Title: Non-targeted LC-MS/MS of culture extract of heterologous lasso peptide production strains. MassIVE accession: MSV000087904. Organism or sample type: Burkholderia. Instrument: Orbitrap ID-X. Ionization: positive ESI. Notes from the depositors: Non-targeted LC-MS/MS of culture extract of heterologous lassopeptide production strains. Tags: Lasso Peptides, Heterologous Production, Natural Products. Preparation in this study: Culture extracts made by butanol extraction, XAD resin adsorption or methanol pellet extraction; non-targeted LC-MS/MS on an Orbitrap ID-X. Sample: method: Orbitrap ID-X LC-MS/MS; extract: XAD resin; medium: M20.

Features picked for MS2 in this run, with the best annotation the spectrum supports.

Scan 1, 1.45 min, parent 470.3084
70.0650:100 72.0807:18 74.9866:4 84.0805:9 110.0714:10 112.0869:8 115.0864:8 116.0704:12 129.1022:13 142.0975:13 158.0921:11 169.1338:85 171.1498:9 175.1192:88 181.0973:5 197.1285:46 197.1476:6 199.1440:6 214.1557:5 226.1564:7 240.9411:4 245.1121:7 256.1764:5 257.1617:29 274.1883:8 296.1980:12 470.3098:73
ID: Likely formula C21H39N7O5 ([M+H]+, ion C21H40N7O5+). Estimated probability 0.99.
Structure candidates for C21H39N7O5 [M+H]+, most likely first: CC(C)C(NC(=O)C1CCCN1)C(=O)NC(C(=O)NC(CCCNC(=N)N)C(=O)O)C(C)C (in silico), p=0.10 | something else, p=0.90
Peak formulas, by exact mass: 70.0650 = C4H8N+ | 72.0807 = C4H10N+ | 84.0805 = C5H10N+ | 110.0714 = C5H8N3+ | 112.0869 = C5H10N3+ | 115.0864 = C5H11N2O+ | 116.0704 = C5H10NO2+ | 129.1022 = C6H13N2O+ | 142.0975 = C6H12N3O+ | 158.0921 = C6H12N3O2+ | 169.1338 = C9H17N2O+ | 171.1498 = C9H19N2O+ | 175.1192 = C6H15N4O2+ | 181.0973 = C9H13N2O2+ | 197.1285 = C10H17N2O2+ | 199.1440 = C10H19N2O2+ | 214.1557 = C10H20N3O2+ | 256.1764 = C11H22N5O2+ | 257.1617 = C11H21N4O3+ | 470.3098 = C21H40N7O5+ precursor

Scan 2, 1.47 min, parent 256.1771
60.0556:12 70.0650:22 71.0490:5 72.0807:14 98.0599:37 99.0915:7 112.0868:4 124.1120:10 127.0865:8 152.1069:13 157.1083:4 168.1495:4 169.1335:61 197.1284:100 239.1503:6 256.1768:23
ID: Likely formula C11H21N5O2 ([M+H]+, ion C11H22N5O2+). Estimated probability 0.99.
Structure candidates for C11H21N5O2 [M+H]+, most likely first: CC(C)C1NC(=O)C(CCCNC(=N)N)NC1=O (in silico), p=0.20 | something else, p=0.80
Peak formulas, by exact mass: 70.0650 = C4H8N+ (C7H14N4O2 lost) | 71.0490 = C4H7O+ (C7H15N5O lost) | 72.0807 = C4H10N+ (C7H12N4O2 lost) | 98.0599 = C5H8NO+ (C6H14N4O lost) | 99.0915 = C5H11N2+ (C6H11N3O2 lost) | 112.0868 = C5H10N3+ (C6H12N2O2 lost) | 124.1120 = C8H14N+ (C3H8N4O2 lost) | 127.0865 = C6H11N2O+ (C5H11N3O lost) | 152.1069 = C9H14NO+ (C2H8N4O lost) | 169.1335 = C9H17N2O+ (C2H5N3O lost) | 197.1284 = C10H17N2O2+ (CH5N3 lost) | 239.1503 = C11H19N4O2+ (NH3 lost) | 256.1768 = C11H22N5O2+ precursor

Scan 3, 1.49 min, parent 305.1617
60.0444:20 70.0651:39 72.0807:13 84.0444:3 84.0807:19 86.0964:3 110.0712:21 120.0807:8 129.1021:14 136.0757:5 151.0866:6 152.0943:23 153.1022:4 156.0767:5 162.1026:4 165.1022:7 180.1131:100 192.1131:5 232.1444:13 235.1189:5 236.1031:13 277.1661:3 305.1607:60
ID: The ion is C15H21N4O3+. Estimated probability 0.98.
Peak formulas, by exact mass: 60.0444 = C2H6NO+ | 70.0651 = C4H8N+ | 72.0807 = C4H10N+ | 84.0807 = C5H10N+ | 110.0712 = C5H8N3+ (C10H13NO3 lost) | 120.0807 = C8H10N+ (C7H11N3O3 lost) | 129.1021 = C6H13N2O+ (C9H8N2O2 lost) | 136.0757 = C8H10NO+ (C7H11N3O2 lost) | 151.0866 = C8H11N2O+ (C7H10N2O2 lost) | 152.0943 = C8H12N2O+• | 153.1022 = C8H13N2O+ (C7H8N2O2 lost) | 156.0767 = C6H10N3O2+ (C9H11NO lost) | 165.1022 = C9H13N2O+ (C6H8N2O2 lost) | 180.1131 = C9H14N3O+ (C6H7NO2 lost) | 192.1131 = C10H14N3O+ (C5H7NO2 lost) | 232.1444 = C13H18N3O+ (C2H3NO2 lost) | 235.1189 = C11H15N4O2+ (C4H6O lost) | 236.1031 = C11H14N3O3+ (C4H7N lost) | 305.1607 = C15H21N4O3+ precursor

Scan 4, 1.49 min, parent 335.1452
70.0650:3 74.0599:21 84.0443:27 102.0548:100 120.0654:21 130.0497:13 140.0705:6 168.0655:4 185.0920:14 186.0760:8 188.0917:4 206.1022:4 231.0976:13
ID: Likely formula C13H22N2O8 ([M+H]+, ion C13H23N2O8+). Estimated probability 0.98.
Peak formulas, by exact mass: 74.0599 = C3H8NO+ | 84.0443 = C4H6NO+ | 102.0548 = C4H8NO2+ | 120.0654 = C4H10NO3+ | 130.0497 = C5H8NO3+ | 140.0705 = C7H10NO2+ (C6H13NO6 lost) | 168.0655 = C8H10NO3+ (C5H13NO5 lost) | 185.0920 = C8H13N2O3+ (C5H10O5 lost) | 186.0760 = C8H12NO4+ (C5H11NO4 lost) | 206.1022 = C8H16NO5+ (C5H7NO3 lost) | 231.0976 = C9H15N2O5+ (C4H8O3 lost)

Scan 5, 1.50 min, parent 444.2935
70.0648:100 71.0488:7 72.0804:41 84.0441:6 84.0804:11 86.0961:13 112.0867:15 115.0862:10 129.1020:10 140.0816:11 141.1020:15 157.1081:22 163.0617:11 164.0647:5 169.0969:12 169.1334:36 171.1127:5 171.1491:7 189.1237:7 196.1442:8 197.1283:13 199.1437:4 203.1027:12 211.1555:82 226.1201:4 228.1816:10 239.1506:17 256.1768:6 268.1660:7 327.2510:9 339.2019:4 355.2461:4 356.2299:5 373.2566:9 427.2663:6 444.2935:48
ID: Likely formula C19H37N7O5 ([M+H]+, ion C19H38N7O5+). Estimated probability 0.97.
Structure candidates for C19H37N7O5 [M+H]+, most likely first: CC(NC(=O)C(NC(=O)C(NC(=O)C(N)CCCNC(=N)N)C(C)C)C(C)C)C(=O)O (in silico), p=0.13 | something else, p=0.87
Peak formulas, by exact mass: 70.0648 = C4H8N+ | 71.0488 = C4H7O+ | 72.0804 = C4H10N+ | 84.0441 = C4H6NO+ | 84.0804 = C5H10N+ | 86.0961 = C5H12N+ | 112.0867 = C5H10N3+ | 115.0862 = C5H11N2O+ | 129.1020 = C6H13N2O+ | 140.0816 = C6H10N3O+ | 141.1020 = C7H13N2O+ | 157.1081 = C6H13N4O+ | 163.0617 = C7H7N4O+ | 169.0969 = C8H13N2O2+ | 169.1334 = C9H17N2O+ | 171.1127 = C8H15N2O2+ | 171.1491 = C9H19N2O+ | 189.1237 = C8H17N2O3+ | 196.1442 = C10H18N3O+ | 197.1283 = C10H17N2O2+ | 203.1027 = C8H15N2O4+ | 211.1555 = C10H19N4O+ | 228.1816 = C10H22N5O+ | 239.1506 = C11H19N4O2+ | 256.1768 = C11H22N5O2+ (C8H16N2O3 lost) | 268.1660 = C13H22N3O3+ (C6H16N4O2 lost) | 327.2510 = C15H31N6O2+ (C4H7NO3 lost) | 355.2461 = C16H31N6O3+ (C3H7NO2 lost) | 356.2299 = C16H30N5O4+ (C3H8N2O lost) | 373.2566 = C16H33N6O4+ (C3H5NO lost) | 427.2663 = C19H35N6O5+ (NH3 lost) | 444.2935 = C19H38N7O5+ precursor

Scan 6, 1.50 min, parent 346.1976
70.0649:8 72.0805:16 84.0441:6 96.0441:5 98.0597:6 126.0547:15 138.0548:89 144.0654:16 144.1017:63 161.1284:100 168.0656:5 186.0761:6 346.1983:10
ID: The ion is C15H28N3O6+. Estimated probability 0.99.
Peak formulas, by exact mass: 70.0649 = C4H8N+ | 72.0805 = C4H10N+ | 84.0441 = C4H6NO+ | 96.0441 = C5H6NO+ | 98.0597 = C5H8NO+ | 126.0547 = C6H8NO2+ | 138.0548 = C7H8NO2+ | 144.0654 = C6H10NO3+ | 144.1017 = C7H14NO2+ | 161.1284 = C7H17N2O2+ (C8H11NO4 lost) | 168.0656 = C8H10NO3+ (C7H18N2O3 lost) | 186.0761 = C8H12NO4+ (C7H16N2O2 lost) | 346.1983 = C15H28N3O6+ precursor

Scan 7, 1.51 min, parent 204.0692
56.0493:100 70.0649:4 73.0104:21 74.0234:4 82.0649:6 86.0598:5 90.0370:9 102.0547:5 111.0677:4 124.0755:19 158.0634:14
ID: The ion is C8H14NO3S+. Estimated probability 0.99.
Peak formulas, by exact mass: 56.0493 = C3H6N+ (C5H8O3S lost) | 70.0649 = C4H8N+ (C4H6O3S lost) | 73.0104 = C3H5S+ (C5H9NO3 lost) | 82.0649 = C5H8N+ (C3H6O3S lost) | 86.0598 = C4H8NO+ (C4H6O2S lost) | 90.0370 = C3H8NS+ (C5H6O3 lost) | 102.0547 = C4H8NO2+ (C4H6OS lost) | 124.0755 = C7H10NO+ (CH4O2S lost) | 158.0634 = C7H12NOS+ (CH2O2 lost)

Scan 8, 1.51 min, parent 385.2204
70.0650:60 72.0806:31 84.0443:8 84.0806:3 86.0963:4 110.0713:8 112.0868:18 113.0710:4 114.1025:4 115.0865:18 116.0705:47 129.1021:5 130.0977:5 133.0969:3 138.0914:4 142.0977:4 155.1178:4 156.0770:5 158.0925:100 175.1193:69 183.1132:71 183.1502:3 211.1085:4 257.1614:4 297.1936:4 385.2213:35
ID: Level 3: related to the [M+H]+ ion of Pyroglutamylisoleucylarginine, CCC(C)C(NC(=O)C1CCC(=O)N1)C(=O)NC(CCCN=C(N)N)C(=O)O, with -CH2 (-14.0157 Da). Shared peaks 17, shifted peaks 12. Likely C16H28N6O5, observed as [M+H]+. Reads as one CH2 fewer (demethylated form or lower homolog). The formula is firmer than the structure.
Peak formulas, by exact mass: 70.0650 = C4H8N+ | 72.0806 = C4H10N+ | 84.0443 = C4H6NO+ | 84.0806 = C5H10N+ | 86.0963 = C5H12N+ | 110.0713 = C5H8N3+ | 112.0868 = C5H10N3+ | 113.0710 = C5H9N2O+ | 114.1025 = C5H12N3+ | 115.0865 = C5H11N2O+ | 116.0705 = C5H10NO2+ | 130.0977 = C5H12N3O+ | 142.0977 = C6H12N3O+ | 155.1178 = C8H15N2O+ | 158.0925 = C6H12N3O2+ | 175.1193 = C6H15N4O2+ | 183.1132 = C9H15N2O2+ | 211.1085 = C10H15N2O3+ (C6H14N4O2 lost) | 257.1614 = C11H21N4O3+ (C5H8N2O2 lost) | 385.2213 = C16H29N6O5+ precursor

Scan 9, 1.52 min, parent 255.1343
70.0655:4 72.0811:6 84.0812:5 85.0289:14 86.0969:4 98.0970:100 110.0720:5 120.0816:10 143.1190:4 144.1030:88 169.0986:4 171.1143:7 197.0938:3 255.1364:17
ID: The ion is C12H19N2O4+. Estimated probability 0.94.
Peak formulas, by exact mass: 70.0655 = C4H8N+ (C8H11NO4 lost) | 72.0811 = C4H10N+ (C8H9NO4 lost) | 84.0812 = C5H10N+ (C7H9NO4 lost) | 85.0289 = C4H5O2+ (C8H14N2O2 lost) | 86.0969 = C5H12N+ (C7H7NO4 lost) | 98.0970 = C6H12N+ (C6H7NO4 lost) | 120.0816 = C8H10N+ (C4H9NO4 lost) | 255.1364 = C12H19N2O4+ precursor

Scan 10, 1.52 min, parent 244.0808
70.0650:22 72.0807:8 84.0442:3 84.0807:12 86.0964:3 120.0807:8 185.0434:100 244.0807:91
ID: Likely formula C9H11N5O2 ([M+Na]+, ion C9H11N5NaO2+). Another ion of the same compound would help confirm this. Estimated probability 0.93.
Peak formulas, by exact mass: 70.0650 = C4H8N+ (C5H3N4NaO2 lost) | 84.0807 = C5H10N+ (C4HN4NaO2 lost) | 185.0434 = C7H6N4NaO+ (C2H5NO lost) | 244.0807 = C9H11N5NaO2+ precursor

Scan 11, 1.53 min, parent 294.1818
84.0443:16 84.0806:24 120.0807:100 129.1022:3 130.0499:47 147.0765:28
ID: Likely formula C15H23N3O3 ([M+H]+, ion C15H24N3O3+). Likely class: Carboxylic acids and derivatives. Estimated probability 0.93.
Structure candidates for C15H23N3O3 [M+H]+, most likely first: phenylalanyllysine, NCCCCC(NC(=O)C(N)Cc1ccccc1)C(=O)O, p=0.39 | Lysylphenylalanine, NCCCCC(N)C(=O)NC(Cc1ccccc1)C(=O)O, p=0.25 | NC(CCCCNC(=O)C(N)Cc1ccccc1)C(=O)O, p=0.03 | something else, p=0.33
Peak formulas, by exact mass: 84.0443 = C4H6NO+ | 84.0806 = C5H10N+ | 120.0807 = C8H10N+ (C7H14N2O3 lost) | 130.0499 = C5H8NO3+ (C10H16N2 lost) | 147.0765 = C5H11N2O3+ (C10H13N lost)

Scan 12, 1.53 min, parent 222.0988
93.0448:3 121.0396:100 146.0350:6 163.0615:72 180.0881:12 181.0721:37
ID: The ion is C9H12N5O2+. Estimated probability 1.00.
Peak formulas, by exact mass: 121.0396 = C6H5N2O+ (C3H7N3O lost) | 146.0350 = C7H4N3O+ (C2H8N2O lost) | 163.0615 = C7H7N4O+ (C2H5NO lost) | 180.0881 = C7H10N5O+ (C2H2O lost) | 181.0721 = C7H9N4O2+ (C2H3N lost)
